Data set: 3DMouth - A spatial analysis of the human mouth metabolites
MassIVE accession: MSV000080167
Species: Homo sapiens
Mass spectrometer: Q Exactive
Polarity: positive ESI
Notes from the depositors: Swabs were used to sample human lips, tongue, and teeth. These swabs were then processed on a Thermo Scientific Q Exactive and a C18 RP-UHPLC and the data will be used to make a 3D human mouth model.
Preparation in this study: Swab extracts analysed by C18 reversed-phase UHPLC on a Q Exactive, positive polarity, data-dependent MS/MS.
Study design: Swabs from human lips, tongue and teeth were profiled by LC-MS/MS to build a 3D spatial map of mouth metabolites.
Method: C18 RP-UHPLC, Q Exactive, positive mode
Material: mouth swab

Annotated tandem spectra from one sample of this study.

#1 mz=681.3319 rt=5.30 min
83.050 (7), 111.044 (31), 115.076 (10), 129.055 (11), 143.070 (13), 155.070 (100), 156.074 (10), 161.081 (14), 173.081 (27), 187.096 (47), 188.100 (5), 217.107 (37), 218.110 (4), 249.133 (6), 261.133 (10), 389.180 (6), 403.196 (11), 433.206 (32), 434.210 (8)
Ion C31H53O16+, likely [M+H]+ of C31H52O16; structure open. Estimated probability 0.92.
Annotated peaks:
  83.050 = C5H7O+
  111.044 = C6H7O2+
  115.076 = C6H11O2+
  129.055 = C6H9O3+
  143.070 = C7H11O3+
  161.081 = C7H13O4+
  187.096 = C9H15O4+
  249.133 = C11H21O6+
  261.133 = C12H21O6+
  389.180 = C18H29O9+
  403.196 = C19H31O9+
  433.206 = C20H33O10+

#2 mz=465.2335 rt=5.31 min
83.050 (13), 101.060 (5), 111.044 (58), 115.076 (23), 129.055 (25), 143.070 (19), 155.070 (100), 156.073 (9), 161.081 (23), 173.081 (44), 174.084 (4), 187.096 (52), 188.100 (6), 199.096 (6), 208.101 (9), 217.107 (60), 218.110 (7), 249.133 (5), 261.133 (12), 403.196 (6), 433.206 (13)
Ion C21H37O11+, likely [M+H]+ of C21H36O11; structure open. Estimated probability 0.92.
Annotated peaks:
  83.050 = C5H7O+
  101.060 = C5H9O2+
  111.044 = C6H7O2+
  115.076 = C6H11O2+
  129.055 = C6H9O3+
  143.070 = C7H11O3+
  161.081 = C7H13O4+
  187.096 = C9H15O4+
  199.096 = C10H15O4+
  249.133 = C11H21O6+
  261.133 = C12H21O6+
  403.196 = C19H31O9+
  433.206 = C20H33O10+

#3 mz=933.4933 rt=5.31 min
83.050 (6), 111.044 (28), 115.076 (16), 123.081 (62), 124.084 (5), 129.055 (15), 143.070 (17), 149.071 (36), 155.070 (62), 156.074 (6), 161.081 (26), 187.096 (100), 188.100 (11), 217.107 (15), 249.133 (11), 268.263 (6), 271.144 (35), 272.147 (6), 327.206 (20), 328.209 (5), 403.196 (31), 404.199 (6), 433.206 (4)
No confident match or formula.

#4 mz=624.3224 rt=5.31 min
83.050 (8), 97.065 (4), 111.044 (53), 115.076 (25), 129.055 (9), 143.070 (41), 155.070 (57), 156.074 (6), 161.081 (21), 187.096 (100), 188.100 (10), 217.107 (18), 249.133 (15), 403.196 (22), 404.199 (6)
Ion C28H50NO14+, likely [M+NH4]+ of C28H46O14; structure open. Estimated probability 0.97.
Annotated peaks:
  83.050 = C5H7O+
  97.065 = C6H9O+
  111.044 = C6H7O2+
  115.076 = C6H11O2+
  129.055 = C6H9O3+
  143.070 = C7H11O3+
  161.081 = C7H13O4+
  187.096 = C9H15O4+
  249.133 = C11H21O6+
  403.196 = C19H31O9+

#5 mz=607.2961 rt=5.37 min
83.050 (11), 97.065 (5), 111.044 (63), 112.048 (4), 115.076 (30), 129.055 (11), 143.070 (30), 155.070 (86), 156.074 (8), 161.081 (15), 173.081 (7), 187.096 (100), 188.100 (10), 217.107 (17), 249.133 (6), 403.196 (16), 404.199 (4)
Ion C28H47O14+, likely [M+H]+ of C28H46O14; structure open. Likely class: Carboxylic acids and derivatives. Estimated probability 0.94.
Annotated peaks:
  83.050 = C5H7O+
  97.065 = C6H9O+
  111.044 = C6H7O2+
  115.076 = C6H11O2+
  129.055 = C6H9O3+
  143.070 = C7H11O3+
  161.081 = C7H13O4+
  187.096 = C9H15O4+
  249.133 = C11H21O6+
  403.196 = C19H31O9+
Chance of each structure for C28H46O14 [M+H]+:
  COC(=O)CCCCC(=O)OCCOCCOC(=O)CCCCC(=O)OCCOCCOC(=O)CCCCC(=O)OC (in silico) 0.12
  none of these 0.88
